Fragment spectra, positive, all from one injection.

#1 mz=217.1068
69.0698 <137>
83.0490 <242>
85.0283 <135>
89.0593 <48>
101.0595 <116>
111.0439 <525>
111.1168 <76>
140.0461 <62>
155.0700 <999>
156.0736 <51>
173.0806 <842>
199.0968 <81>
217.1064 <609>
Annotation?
Composition C10H17O5+; not identified further. Confidence 0.99. RT 7.9 min.
Peak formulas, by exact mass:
- 69.0698: C5H9+ loss of C5H8O5
- 83.0490: C5H7O+ loss of C5H10O4
- 85.0283: C4H5O2+ loss of C6H12O3
- 89.0593: C4H9O2+ loss of C6H8O3
- 101.0595: C5H9O2+ loss of C5H8O3
- 111.0439: C6H7O2+ loss of C4H10O3
- 111.1168: C8H15+ loss of C2H2O5
- 155.0700: C8H11O3+ loss of C2H6O2
- 173.0806: C8H13O4+ loss of C2H4O
- 199.0968: C10H15O4+ loss of H2O
- 217.1064: C10H17O5+ precursor

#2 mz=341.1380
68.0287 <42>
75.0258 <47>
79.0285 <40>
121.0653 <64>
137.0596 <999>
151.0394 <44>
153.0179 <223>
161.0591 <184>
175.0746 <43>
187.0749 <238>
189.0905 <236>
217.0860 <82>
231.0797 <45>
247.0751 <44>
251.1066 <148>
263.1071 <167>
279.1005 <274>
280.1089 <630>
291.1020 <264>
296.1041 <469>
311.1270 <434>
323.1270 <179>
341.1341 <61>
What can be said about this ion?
Composition C20H21O5+; not identified further. Confidence 1.00. RT 7.8 min.
Peak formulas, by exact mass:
- 121.0653: C8H9O+
- 137.0596: C8H9O2+
- 151.0394: C8H7O3+ loss of C12H14O2
- 153.0179: C7H5O4+ loss of C13H16O
- 161.0591: C10H9O2+ loss of C10H12O3
- 175.0746: C11H11O2+ loss of C9H10O3
- 187.0749: C12H11O2+ loss of C8H10O3
- 189.0905: C12H13O2+ loss of C8H8O3
- 217.0860: C13H13O3+ loss of C7H8O2
- 231.0797: C17H11O+ loss of C3H10O4
- 247.0751: C17H11O2+ loss of C3H10O3
- 251.1066: C17H15O2+ loss of C3H6O3
- 263.1071: C18H15O2+ loss of C2H6O3
- 279.1005: C18H15O3+ loss of C2H6O2
- 280.1089: C18H16O3+•
- 291.1020: C19H15O3+ loss of CH6O2
- 296.1041: C18H16O4+•
- 311.1270: C19H19O4+ loss of CH2O
- 323.1270: C20H19O4+ loss of H2O
- 341.1341: C20H21O5+ precursor

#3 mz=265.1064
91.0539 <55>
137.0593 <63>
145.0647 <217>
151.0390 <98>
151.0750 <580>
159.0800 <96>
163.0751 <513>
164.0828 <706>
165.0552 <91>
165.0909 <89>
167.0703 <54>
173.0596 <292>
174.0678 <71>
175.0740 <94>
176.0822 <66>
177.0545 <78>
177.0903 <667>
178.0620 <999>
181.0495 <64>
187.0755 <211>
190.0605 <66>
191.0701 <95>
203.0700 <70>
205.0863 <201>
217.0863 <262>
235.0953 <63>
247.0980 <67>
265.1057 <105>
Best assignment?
Composition C14H17O5+; not identified further. Confidence 1.00. RT 7.9 min.
Peak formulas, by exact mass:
- 91.0539: C7H7+ loss of C7H10O5
- 137.0593: C8H9O2+ loss of C6H8O3
- 145.0647: C10H9O+ loss of C4H8O4
- 151.0390: C8H7O3+ loss of C6H10O2
- 151.0750: C9H11O2+ loss of C5H6O3
- 159.0800: C11H11O+ loss of C3H6O4
- 163.0751: C10H11O2+ loss of C4H6O3
- 164.0828: C10H12O2+•
- 165.0552: C9H9O3+ loss of C5H8O2
- 165.0909: C10H13O2+ loss of C4H4O3
- 167.0703: C9H11O3+ loss of C5H6O2
- 173.0596: C11H9O2+ loss of C3H8O3
- 177.0545: C10H9O3+ loss of C4H8O2
- 177.0903: C11H13O2+ loss of C3H4O3
- 178.0620: C10H10O3+•
- 181.0495: C9H9O4+ loss of C5H8O
- 187.0755: C12H11O2+ loss of C2H6O3
- 191.0701: C11H11O3+ loss of C3H6O2
- 203.0700: C12H11O3+ loss of C2H6O2
- 205.0863: C12H13O3+ loss of C2H4O2
- 217.0863: C13H13O3+ loss of CH4O2
- 235.0953: C13H15O4+ loss of CH2O
- 265.1057: C14H17O5+ precursor

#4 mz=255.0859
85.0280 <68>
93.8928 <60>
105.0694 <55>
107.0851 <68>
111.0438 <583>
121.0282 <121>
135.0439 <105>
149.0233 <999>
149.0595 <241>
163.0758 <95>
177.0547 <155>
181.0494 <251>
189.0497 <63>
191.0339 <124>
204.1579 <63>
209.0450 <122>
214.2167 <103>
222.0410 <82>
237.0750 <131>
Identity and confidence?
C12H15O6+; most likely C12H14O6 as [M+H]+. No structure assigned. Confidence 0.88. RT 7.9 min.
Peak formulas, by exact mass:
- 85.0280: C4H5O2+ loss of C8H10O4
- 105.0694: C8H9+ loss of C4H6O6
- 107.0851: C8H11+ loss of C4H4O6
- 111.0438: C6H7O2+ loss of C6H8O4
- 121.0282: C7H5O2+ loss of C5H10O4
- 135.0439: C8H7O2+ loss of C4H8O4
- 149.0233: C8H5O3+ loss of C4H10O3
- 149.0595: C9H9O2+ loss of C3H6O4
- 163.0758: C10H11O2+ loss of C2H4O4
- 177.0547: C10H9O3+ loss of C2H6O3
- 181.0494: C9H9O4+ loss of C3H6O2
- 191.0339: C10H7O4+ loss of C2H8O2
- 209.0450: C10H9O5+ loss of C2H6O
- 237.0750: C12H13O5+ loss of H2O

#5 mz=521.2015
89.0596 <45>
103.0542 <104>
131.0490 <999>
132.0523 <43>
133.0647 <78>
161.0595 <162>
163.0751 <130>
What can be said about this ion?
Composition C26H33O11+; not identified further. Confidence 1.00. RT 7.9 min.
Peak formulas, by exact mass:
- 89.0596: C4H9O2+
- 103.0542: C8H7+
- 131.0490: C9H7O+
- 133.0647: C9H9O+
- 161.0595: C10H9O2+
- 163.0751: C10H11O2+

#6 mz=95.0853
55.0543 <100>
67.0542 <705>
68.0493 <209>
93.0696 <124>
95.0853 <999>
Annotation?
Composition C7H11+; not identified further. Possibly formed in the source. Confidence 0.99. RT 7.8 min.
Peak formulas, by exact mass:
- 55.0543: C4H7+ loss of C3H4
- 67.0542: C5H7+ loss of C2H4
- 95.0853: C7H11+ precursor

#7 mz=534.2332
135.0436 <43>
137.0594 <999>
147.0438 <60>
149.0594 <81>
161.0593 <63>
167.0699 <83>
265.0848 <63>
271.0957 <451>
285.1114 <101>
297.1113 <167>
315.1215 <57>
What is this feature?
C27H36NO10+; most likely C27H32O10 as [M+NH4]+. No structure assigned. Likely class: Dibenzylbutane lignans. Confidence 0.98. RT 7.9 min.
Peak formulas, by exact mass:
- 135.0436: C8H7O2+
- 137.0594: C8H9O2+
- 147.0438: C9H7O2+
- 149.0594: C9H9O2+
- 161.0593: C10H9O2+
- 167.0699: C9H11O3+
- 265.0848: C17H13O3+
- 271.0957: C16H15O4+
- 285.1114: C17H17O4+
- 297.1113: C18H17O4+
- 315.1215: C18H19O5+
Possible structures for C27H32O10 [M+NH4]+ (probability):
- COc1cc(C(O)C(CO)Oc2ccc(C(O)C(CO)c3ccc(O)c(OC)c3)cc2OC)ccc1O: 44%
- COc1cc(C(O)C(CO)Oc2ccc(C(O)C(CO)Oc3ccccc3OC)cc2OC)ccc1O: 6%
- not listed: 50%

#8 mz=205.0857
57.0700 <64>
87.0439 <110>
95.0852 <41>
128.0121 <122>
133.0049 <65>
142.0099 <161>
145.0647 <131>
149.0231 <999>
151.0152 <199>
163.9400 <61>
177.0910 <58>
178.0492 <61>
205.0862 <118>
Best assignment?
Composition C12H13O3+; not identified further. Confidence 0.98. RT 7.9 min.
Peak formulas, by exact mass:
- 57.0700: C4H9+ loss of C8H4O3
- 87.0439: C4H7O2+ loss of C8H6O
- 145.0647: C10H9O+ loss of C2H4O2
- 149.0231: C8H5O3+ loss of C4H8
- 177.0910: C11H13O2+ loss of CO
- 205.0862: C12H13O3+ precursor
Possible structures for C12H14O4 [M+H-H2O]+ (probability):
- Diethyl phthalate, CCOC(=O)c1ccccc1C(=O)OCC: 30%
- Monobutyl phthalate, CCCCOC(=O)c1ccccc1C(=O)O: 7%
- not listed: 63%

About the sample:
Organisms in the study include: Bacteria, Fungi
Acquired on: Q Exactive Plus
Preparation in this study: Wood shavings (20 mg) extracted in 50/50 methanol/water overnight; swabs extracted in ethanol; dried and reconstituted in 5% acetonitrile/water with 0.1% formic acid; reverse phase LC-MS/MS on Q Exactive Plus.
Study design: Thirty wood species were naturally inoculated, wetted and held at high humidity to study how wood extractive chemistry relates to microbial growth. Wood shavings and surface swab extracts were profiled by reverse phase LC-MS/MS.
Material: wood shavings extract
Extract: 50% methanol soak
Method: reverse phase LC-MS/MS, Q Exactive Plus
Project: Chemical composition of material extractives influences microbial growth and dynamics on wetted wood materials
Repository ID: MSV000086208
